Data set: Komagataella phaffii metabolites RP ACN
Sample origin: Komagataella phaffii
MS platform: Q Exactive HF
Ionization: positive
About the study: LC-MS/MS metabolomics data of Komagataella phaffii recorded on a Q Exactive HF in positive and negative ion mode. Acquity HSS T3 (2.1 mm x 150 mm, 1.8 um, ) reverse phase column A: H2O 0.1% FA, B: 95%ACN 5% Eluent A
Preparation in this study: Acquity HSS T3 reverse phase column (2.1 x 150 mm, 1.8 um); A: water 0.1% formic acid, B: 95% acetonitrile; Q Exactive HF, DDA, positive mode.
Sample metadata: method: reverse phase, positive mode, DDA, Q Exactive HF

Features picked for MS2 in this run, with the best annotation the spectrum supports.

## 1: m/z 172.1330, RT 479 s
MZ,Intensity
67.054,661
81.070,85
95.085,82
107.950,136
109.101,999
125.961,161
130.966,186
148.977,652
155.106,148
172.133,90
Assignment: C9H18NO2+; most likely C9H14O2 as [M+NH4]+. No structure assigned.
Peaks:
67.054 C5H7+
81.070 C6H9+ (loss of C3H9NO2)
95.085 C7H11+ (loss of C2H7NO2)
109.101 C8H13+ (loss of CH5NO2)
155.106 C9H15O2+ (loss of NH3)
172.133 precursor

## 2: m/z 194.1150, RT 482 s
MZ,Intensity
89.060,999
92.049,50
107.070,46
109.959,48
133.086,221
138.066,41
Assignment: Composition C9H17NNaO2+; not identified further. This ion alone may not settle the call.
Peaks:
92.049 C6H6N+

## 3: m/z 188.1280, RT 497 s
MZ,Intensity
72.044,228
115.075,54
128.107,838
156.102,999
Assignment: C9H18NO3+; most likely C9H17NO3 as [M+H]+. No structure assigned.
Peaks:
72.044 C3H6NO+
115.075 C6H11O2+ (loss of C3H7NO)
128.107 C7H14NO+ (loss of C2H4O2)
156.102 C8H14NO2+ (loss of CH4O)

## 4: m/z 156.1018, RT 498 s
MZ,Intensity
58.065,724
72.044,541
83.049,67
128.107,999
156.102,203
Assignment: Composition C8H14NO2+; not identified further.
Peaks:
58.065 C3H8N+ (loss of C5H6O2)
72.044 C3H6NO+ (loss of C5H8O)
83.049 C5H7O+ (loss of C3H7NO)
128.107 C7H14NO+ (loss of CO)
156.102 precursor
Structure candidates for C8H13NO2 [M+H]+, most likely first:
Bemegride, CCC1(C)CC(=O)NC(=O)C1, p=0.13
not listed, p=0.87

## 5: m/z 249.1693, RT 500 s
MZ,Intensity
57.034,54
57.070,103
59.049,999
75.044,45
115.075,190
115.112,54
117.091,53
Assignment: C12H25O5+; most likely C12H24O5 as [M+H]+. No structure assigned. Likely class: Organooxygen compounds.
Peaks:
57.034 C3H5O+
57.070 C4H9+
59.049 C3H7O+
75.044 C3H7O2+
115.075 C6H11O2+
115.112 C7H15O+
117.091 C6H13O2+

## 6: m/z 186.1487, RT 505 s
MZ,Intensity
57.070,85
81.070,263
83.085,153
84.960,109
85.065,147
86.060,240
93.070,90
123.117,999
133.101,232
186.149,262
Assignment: Composition C10H20NO2+; not identified further.
Peaks:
57.070 C4H9+
81.070 C6H9+
83.085 C6H11+
85.065 C5H9O+
86.060 C4H8NO+
93.070 C7H9+ (loss of C3H11NO2)
123.117 C9H15+ (loss of CH5NO2)
133.101 C10H13+ (loss of 2 H2O + NH3)
186.149 precursor

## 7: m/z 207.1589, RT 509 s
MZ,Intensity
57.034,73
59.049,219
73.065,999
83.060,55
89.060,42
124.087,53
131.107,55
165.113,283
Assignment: C10H23O4+; most likely C10H22O4 as [M+H]+. No structure assigned. Likely class: Organooxygen compounds.
Peaks:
57.034 C3H5O+
59.049 C3H7O+
73.065 C4H9O+
89.060 C4H9O2+
131.107 C7H15O2+ (loss of C3H8O2)
Structure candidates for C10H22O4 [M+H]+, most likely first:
COCC(C)OCC(C)OCC(C)O, p=0.23
2-[2-(2-methoxypropoxy)propoxy]propan-1-ol, COC(C)COC(C)COC(C)CO, p=0.06
3-[3-(3-methoxypropoxy)propoxy]propan-1-ol, COCCCOCCCOCCCO, p=0.05
not listed, p=0.66

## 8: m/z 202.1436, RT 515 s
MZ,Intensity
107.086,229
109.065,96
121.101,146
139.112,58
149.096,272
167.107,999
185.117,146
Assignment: C10H20NO3+; most likely C10H16O3 as [M+NH4]+. No structure assigned. Likely class: Lactones.
Peaks:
107.086 C8H11+ (loss of C2H9NO3)
109.065 C7H9O+ (loss of C3H11NO2)
121.101 C9H13+ (loss of CH7NO3)
139.112 C9H15O+ (loss of CH5NO2)
149.096 C10H13O+ (loss of 2 H2O + NH3)
167.107 C10H15O2+ (loss of H2O + NH3)
185.117 C10H17O3+ (loss of NH3)
Structure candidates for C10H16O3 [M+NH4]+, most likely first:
CC(=O)CCCCC1CCC(=O)O1 (in silico), p=0.17
CC(=O)CCC1CC(=O)OC1(C)C, p=0.03
6,6-dimethyl-5-(2-oxopropyl)oxan-2-one, CC(=O)CC1CCC(=O)OC1(C)C, p=0.03
not listed, p=0.77

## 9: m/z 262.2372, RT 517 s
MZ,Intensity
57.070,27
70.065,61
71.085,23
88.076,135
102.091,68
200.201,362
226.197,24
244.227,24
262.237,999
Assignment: Composition C14H32NO3+; not identified further.
Peaks:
57.070 C4H9+
70.065 C4H8N+
71.085 C5H11+
88.076 C4H10NO+
102.091 C5H12NO+
200.201 C12H26NO+ (loss of C2H6O2)
244.227 C14H30NO2+ (loss of H2O)
262.237 precursor

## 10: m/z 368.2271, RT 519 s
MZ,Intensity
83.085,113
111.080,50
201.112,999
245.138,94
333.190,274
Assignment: C16H34NO8+; most likely C16H30O8 as [M+NH4]+. No structure assigned.
Peaks:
83.085 C6H11+
111.080 C7H11O+
201.112 C10H17O4+
333.190 C16H29O7+ (loss of H2O + NH3)
Structure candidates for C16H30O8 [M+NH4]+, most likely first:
O=C(O)CCCCCCC(=O)OCCOCCOCCOCCO, p=0.48
O=C(CCCCCCC(=O)OCCOCCO)OCCOCCO (in silico), p=0.05
not listed, p=0.47

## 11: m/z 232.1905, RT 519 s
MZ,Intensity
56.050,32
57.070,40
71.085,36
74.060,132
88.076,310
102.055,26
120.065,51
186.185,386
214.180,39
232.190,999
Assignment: C12H26NO3+; most likely C12H25NO3 as [M+H]+. No structure assigned. Likely class: Carboxylic acids and derivatives.
Peaks:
56.050 C3H6N+
57.070 C4H9+
71.085 C5H11+
74.060 C3H8NO+
88.076 C4H10NO+
102.055 C4H8NO2+
120.065 C4H10NO3+
186.185 C11H24NO+ (loss of CH2O2)
214.180 C12H24NO2+ (loss of H2O)
232.190 precursor
Structure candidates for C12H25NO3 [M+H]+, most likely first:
CCCCCCCCN(CCO)CC(=O)O (in silico), p=0.15
not listed, p=0.85

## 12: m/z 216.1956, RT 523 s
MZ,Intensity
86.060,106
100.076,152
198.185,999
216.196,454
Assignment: C12H26NO2+; most likely C12H25NO2 as [M+H]+. No structure assigned.
Peaks:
86.060 C4H8NO+
100.076 C5H10NO+
198.185 C12H24NO+ (loss of H2O)
216.196 precursor

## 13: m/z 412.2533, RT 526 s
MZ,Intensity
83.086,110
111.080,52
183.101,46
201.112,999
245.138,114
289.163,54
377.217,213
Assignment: C18H38NO9+; most likely C18H34O9 as [M+NH4]+. No structure assigned.
Peaks:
83.086 C6H11+
111.080 C7H11O+
183.101 C10H15O3+
201.112 C10H17O4+
377.217 C18H33O8+ (loss of H2O + NH3)
Structure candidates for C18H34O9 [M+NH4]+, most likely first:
O=C(O)CCCCCCC(=O)OCCOCCOCCOCCOCCO (in silico), p=0.20
not listed, p=0.80

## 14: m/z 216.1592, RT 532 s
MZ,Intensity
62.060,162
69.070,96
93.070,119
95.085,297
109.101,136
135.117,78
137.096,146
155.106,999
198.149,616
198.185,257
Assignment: Ion formula probably C11H22NO3+.
Peaks:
62.060 C2H8NO+
69.070 C5H9+
93.070 C7H9+
95.085 C7H11+
109.101 C8H13+
135.117 C10H15+ (loss of CH7NO3)
137.096 C9H13O+ (loss of C2H9NO2)
155.106 C9H15O2+ (loss of C2H7NO)
198.149 C11H20NO2+ (loss of H2O)

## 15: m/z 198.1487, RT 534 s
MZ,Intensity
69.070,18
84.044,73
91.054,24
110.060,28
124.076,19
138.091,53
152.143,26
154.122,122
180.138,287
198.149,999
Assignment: Composition C11H20NO2+; not identified further.
Peaks:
69.070 C5H9+
84.044 C4H6NO+
91.054 C7H7+
110.060 C6H8NO+ (loss of C5H12O)
124.076 C7H10NO+ (loss of C4H10O)
138.091 C8H12NO+ (loss of C3H8O)
152.143 C10H18N+ (loss of CH2O2)
154.122 C9H16NO+ (loss of C2H4O)
180.138 C11H18NO+ (loss of H2O)
198.149 precursor

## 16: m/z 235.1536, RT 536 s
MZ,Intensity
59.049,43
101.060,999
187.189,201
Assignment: C11H23O5+; most likely C11H22O5 as [M+H]+. No structure assigned.
Peaks:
59.049 C3H7O+
101.060 C5H9O2+

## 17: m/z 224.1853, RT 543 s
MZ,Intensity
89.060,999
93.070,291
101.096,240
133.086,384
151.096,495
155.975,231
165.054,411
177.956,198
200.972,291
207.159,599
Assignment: [M+NH4]+ of C10H22O4: Triethylene glycol monobutyl ether, CCCCOCCOCCOCCO. Likely class: Organooxygen compounds.
Peaks:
89.060 C4H9O2+ from *CCOCCO
93.070 C7H9+
101.096 C6H13O+ from *CCOCCCC
151.096 C6H15O4+ from *OCCOCCOCCO
207.159 C10H23O4+ (loss of NH3)
Structure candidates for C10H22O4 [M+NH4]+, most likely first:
Triethylene glycol monobutyl ether, CCCCOCCOCCOCCO, p=0.93
not listed, p=0.07

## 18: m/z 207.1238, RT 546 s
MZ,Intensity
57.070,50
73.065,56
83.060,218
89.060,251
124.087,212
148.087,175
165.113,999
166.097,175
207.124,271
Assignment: Composition C10H15N4O+; not identified further.
Peaks:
57.070 C4H9+
73.065 C4H9O+
83.060 C4H7N2+
124.087 C6H10N3+ (loss of C4H5NO)
148.087 C8H10N3+ (loss of C2H5NO)
165.113 C8H13N4+ (loss of C2H2O)
166.097 C8H12N3O+ (loss of C2H3N)
207.124 precursor

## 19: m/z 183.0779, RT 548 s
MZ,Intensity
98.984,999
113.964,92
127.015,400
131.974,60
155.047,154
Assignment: [M+H]+ of C6H15O4P: Triethyl phosphate, CCOP(=O)(OCC)OCC. Likely class: Organic phosphoric acids and derivatives.
Peaks:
98.984 H4O4P+ (loss of C6H12)
127.015 C2H8O4P+ (loss of C4H8)
155.047 C4H12O4P+ (loss of C2H4)
Structure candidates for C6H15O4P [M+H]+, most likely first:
Triethyl phosphate, CCOP(=O)(OCC)OCC, p=0.97
not listed, p=0.03

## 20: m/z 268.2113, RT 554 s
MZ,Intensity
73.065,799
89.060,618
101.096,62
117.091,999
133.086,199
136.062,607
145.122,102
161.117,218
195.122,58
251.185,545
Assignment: C12H30NO5+; most likely C12H26O5 as [M+NH4]+. No structure assigned. Likely class: Organooxygen compounds.
Peaks:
73.065 C4H9O+
89.060 C4H9O2+
101.096 C6H13O+
117.091 C6H13O2+
133.086 C6H13O3+
145.122 C8H17O2+
195.122 C8H19O5+ (loss of C4H11N)
251.185 C12H27O5+ (loss of NH3)
Structure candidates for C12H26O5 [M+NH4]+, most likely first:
Tetraethyleneglycol monobutyl ether, CCCCOCCOCCOCCOCCO, p=0.10
3,6,9,12,15-Pentaoxaheptadecane, CCOCCOCCOCCOCCOCC, p=0.05
not listed, p=0.85

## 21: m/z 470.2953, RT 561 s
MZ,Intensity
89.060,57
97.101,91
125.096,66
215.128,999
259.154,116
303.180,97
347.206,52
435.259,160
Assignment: C21H44NO10+; most likely C21H40O10 as [M+NH4]+. No structure assigned.
Peaks:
89.060 C4H9O2+
97.101 C7H13+
125.096 C8H13O+
215.128 C11H19O4+
435.259 C21H39O9+ (loss of H2O + NH3)
Structure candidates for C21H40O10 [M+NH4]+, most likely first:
O=C(O)CCCCCCCC(=O)OCCOCCOCCOCCOCCOCCO (in silico), p=0.21
not listed, p=0.79

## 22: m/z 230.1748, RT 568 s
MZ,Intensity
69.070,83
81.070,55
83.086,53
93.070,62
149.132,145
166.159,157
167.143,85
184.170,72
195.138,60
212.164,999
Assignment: C12H24NO3+; most likely C12H23NO3 as [M+H]+. No structure assigned. Likely class: Fatty Acyls.
Peaks:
69.070 C5H9+
81.070 C6H9+
83.086 C6H11+
93.070 C7H9+
149.132 C11H17+ (loss of CH7NO3)
166.159 C11H20N+ (loss of CH2O2 + H2O)
167.143 C11H19O+ (loss of CH5NO2)
184.170 C11H22NO+ (loss of CH2O2)
195.138 C12H19O2+ (loss of H2O + NH3)
212.164 C12H22NO2+ (loss of H2O)
Structure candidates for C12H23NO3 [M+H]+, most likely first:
12-amino-12-oxododecanoic acid, NC(=O)CCCCCCCCCCC(=O)O (in silico), p=0.21
not listed, p=0.79

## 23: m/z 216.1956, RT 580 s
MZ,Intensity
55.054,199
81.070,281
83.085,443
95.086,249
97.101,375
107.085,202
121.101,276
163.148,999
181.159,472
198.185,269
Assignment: Composition C12H26NO2+; not identified further.
Peaks:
55.054 C4H7+
81.070 C6H9+
83.085 C6H11+
95.086 C7H11+
97.101 C7H13+
107.085 C8H11+
121.101 C9H13+ (loss of C3H13NO2)
163.148 C12H19+ (loss of 2 H2O + NH3)
181.159 C12H21O+ (loss of H2O + NH3)
198.185 C12H24NO+ (loss of H2O)

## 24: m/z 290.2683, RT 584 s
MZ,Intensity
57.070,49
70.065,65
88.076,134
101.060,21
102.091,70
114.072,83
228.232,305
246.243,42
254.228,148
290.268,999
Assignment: Composition C16H36NO3+; not identified further.
Peaks:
57.070 C4H9+
70.065 C4H8N+
88.076 C4H10NO+
101.060 C5H9O2+
102.091 C5H12NO+
228.232 C14H30NO+ (loss of C2H6O2)
246.243 C14H32NO2+ (loss of C2H4O)
290.268 precursor
Structure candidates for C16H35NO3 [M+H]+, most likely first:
2-[decyl-[2-(2-hydroxyethoxy)ethyl]amino]ethanol, CCCCCCCCCCN(CCO)CCOCCO, p=0.17
not listed, p=0.83

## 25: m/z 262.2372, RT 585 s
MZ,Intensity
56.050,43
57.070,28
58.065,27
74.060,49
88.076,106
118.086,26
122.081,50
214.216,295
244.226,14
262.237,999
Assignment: Composition C14H32NO3+; not identified further.
Peaks:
56.050 C3H6N+
57.070 C4H9+
58.065 C3H8N+
74.060 C3H8NO+
88.076 C4H10NO+
118.086 C5H12NO2+
122.081 C4H12NO3+
214.216 C13H28NO+ (loss of CH4O2)
244.226 C14H30NO2+ (loss of H2O)
262.237 precursor

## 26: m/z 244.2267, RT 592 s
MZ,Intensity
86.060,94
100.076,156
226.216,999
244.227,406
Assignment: C14H30NO2+; most likely C14H29NO2 as [M+H]+. No structure assigned.
Peaks:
86.060 C4H8NO+
100.076 C5H10NO+
226.216 C14H28NO+ (loss of H2O)
244.227 precursor

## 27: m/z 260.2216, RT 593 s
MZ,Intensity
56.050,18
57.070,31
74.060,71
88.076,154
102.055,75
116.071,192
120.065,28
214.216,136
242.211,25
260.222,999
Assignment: C14H30NO3+; most likely C14H29NO3 as [M+H]+. No structure assigned.
Peaks:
56.050 C3H6N+
57.070 C4H9+
74.060 C3H8NO+
88.076 C4H10NO+
102.055 C4H8NO2+
116.071 C5H10NO2+
120.065 C4H10NO3+
214.216 C13H28NO+ (loss of CH2O2)
242.211 C14H28NO2+ (loss of H2O)
260.222 precursor

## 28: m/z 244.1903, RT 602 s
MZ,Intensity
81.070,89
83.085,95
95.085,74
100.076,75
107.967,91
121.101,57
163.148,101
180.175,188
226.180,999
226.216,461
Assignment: C13H26NO3+; most likely C13H25NO3 as [M+H]+. No structure assigned.
Peaks:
81.070 C6H9+
83.085 C6H11+
95.085 C7H11+
100.076 C5H10NO+
121.101 C9H13+
163.148 C12H19+ (loss of CH7NO3)
180.175 C12H22N+ (loss of CH2O2 + H2O)
226.180 C13H24NO2+ (loss of H2O)
Structure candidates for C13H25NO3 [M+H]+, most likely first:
13-amino-13-oxotridecanoic acid, NC(=O)CCCCCCCCCCCC(=O)O (in silico), p=0.09
N-Undecanoylglycine, CCCCCCCCCCC(=O)NCC(=O)O, p=0.05
not listed, p=0.86

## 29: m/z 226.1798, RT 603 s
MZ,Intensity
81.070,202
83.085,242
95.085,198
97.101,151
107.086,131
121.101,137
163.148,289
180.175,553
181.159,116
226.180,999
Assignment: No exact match. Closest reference: FA 13:1;O2 ([M+H-H2O]+ 227.1642), shifted by -0.9840 (+HN -O). That gives C13H24NO2+. Reads as O replaced by NH (such as acid to amide). The link is tentative. May be an in-source fragment of 28.
Peaks:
81.070 C6H9+
83.085 C6H11+
95.085 C7H11+
97.101 C7H13+
107.086 C8H11+
121.101 C9H13+
163.148 C12H19+ (loss of CH5NO2)
180.175 C12H22N+ (loss of CH2O2)
181.159 C12H21O+ (loss of CH3NO)
226.180 precursor

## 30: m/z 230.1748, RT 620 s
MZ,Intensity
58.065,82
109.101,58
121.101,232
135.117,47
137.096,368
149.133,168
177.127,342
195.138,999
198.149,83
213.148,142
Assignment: C12H24NO3+; most likely C12H20O3 as [M+NH4]+. No structure assigned. Likely class: Lactones.
Peaks:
109.101 C8H13+
121.101 C9H13+
135.117 C10H15+ (loss of C2H9NO3)
137.096 C9H13O+ (loss of C3H11NO2)
149.133 C11H17+ (loss of CH7NO3)
177.127 C12H17O+ (loss of 2 H2O + NH3)
195.138 C12H19O2+ (loss of H2O + NH3)
198.149 C11H20NO2+ (loss of CH4O)
213.148 C12H21O3+ (loss of NH3)

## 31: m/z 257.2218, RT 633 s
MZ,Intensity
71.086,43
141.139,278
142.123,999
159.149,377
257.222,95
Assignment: Composition C14H29N2O2+; not identified further. Likely class: Fatty Acyls.
Peaks:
71.086 C5H11+
141.139 C8H17N2+
142.123 C8H16NO+
159.149 C8H19N2O+ (loss of C6H10O)
257.222 precursor

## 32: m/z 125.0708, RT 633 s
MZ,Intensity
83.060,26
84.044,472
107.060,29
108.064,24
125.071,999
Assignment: Composition C6H9N2O+; not identified further.
Peaks:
83.060 C4H7N2+ (loss of C2H2O)
84.044 C4H6NO+ (loss of C2H3N)
107.060 C6H7N2+ (loss of H2O)
125.071 precursor

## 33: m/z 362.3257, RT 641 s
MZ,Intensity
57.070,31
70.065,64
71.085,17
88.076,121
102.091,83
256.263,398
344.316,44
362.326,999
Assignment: C20H44NO4+; most likely C20H43NO4 as [M+H]+. No structure assigned.
Peaks:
57.070 C4H9+
70.065 C4H8N+
71.085 C5H11+
88.076 C4H10NO+
102.091 C5H12NO+
256.263 C16H34NO+
344.316 C20H42NO3+ (loss of H2O)
362.326 precursor
Structure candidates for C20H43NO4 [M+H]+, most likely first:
CCCCCCCCCCCCN(CCO)CCOCCOCCO (in silico), p=0.15
CCCCCCCCCCCCN(CCOCCO)CCOCCO, p=0.06
not listed, p=0.79

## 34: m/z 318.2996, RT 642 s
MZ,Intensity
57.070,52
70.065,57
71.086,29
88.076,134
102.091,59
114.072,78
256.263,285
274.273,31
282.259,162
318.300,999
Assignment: Composition C18H40NO3+; not identified further.
Peaks:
57.070 C4H9+
70.065 C4H8N+
71.086 C5H11+
88.076 C4H10NO+
102.091 C5H12NO+
256.263 C16H34NO+ (loss of C2H6O2)
274.273 C16H36NO2+ (loss of C2H4O)
318.300 precursor

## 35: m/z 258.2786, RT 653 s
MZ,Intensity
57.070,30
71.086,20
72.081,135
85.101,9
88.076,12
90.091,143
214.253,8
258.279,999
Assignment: Composition C16H36NO+; not identified further. Likely class: Organonitrogen compounds.
Peaks:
57.070 C4H9+
71.086 C5H11+
72.081 C4H10N+
85.101 C6H13+
88.076 C4H10NO+
90.091 C4H12NO+
214.253 C14H32N+ (loss of C2H4O)
258.279 precursor

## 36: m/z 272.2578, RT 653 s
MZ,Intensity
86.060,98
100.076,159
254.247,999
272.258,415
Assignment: C16H34NO2+; most likely C16H33NO2 as [M+H]+. No structure assigned.
Peaks:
86.060 C4H8NO+
100.076 C5H10NO+
254.247 C16H32NO+ (loss of H2O)
272.258 precursor
Structure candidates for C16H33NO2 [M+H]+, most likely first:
CCCCCCCCCCCCN1CCOC(O)C1 (in silico), p=0.11
not listed, p=0.89

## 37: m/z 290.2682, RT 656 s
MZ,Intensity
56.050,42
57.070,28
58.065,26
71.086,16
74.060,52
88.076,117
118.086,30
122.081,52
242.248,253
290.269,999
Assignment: Composition C16H36NO3+; not identified further. Likely class: Organonitrogen compounds.
Peaks:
56.050 C3H6N+
57.070 C4H9+
58.065 C3H8N+
71.086 C5H11+
74.060 C3H8NO+
88.076 C4H10NO+
118.086 C5H12NO2+
122.081 C4H12NO3+
242.248 C15H32NO+ (loss of CH4O2)
290.269 precursor

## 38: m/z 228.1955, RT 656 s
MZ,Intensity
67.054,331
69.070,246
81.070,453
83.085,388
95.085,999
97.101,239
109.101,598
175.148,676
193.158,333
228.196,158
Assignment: Composition C13H26NO2+; not identified further. Likely class: Fatty Acyls.
Peaks:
67.054 C5H7+
69.070 C5H9+
81.070 C6H9+
83.085 C6H11+
95.085 C7H11+
97.101 C7H13+
109.101 C8H13+
175.148 C13H19+ (loss of 2 H2O + NH3)
193.158 C13H21O+ (loss of H2O + NH3)
228.196 precursor
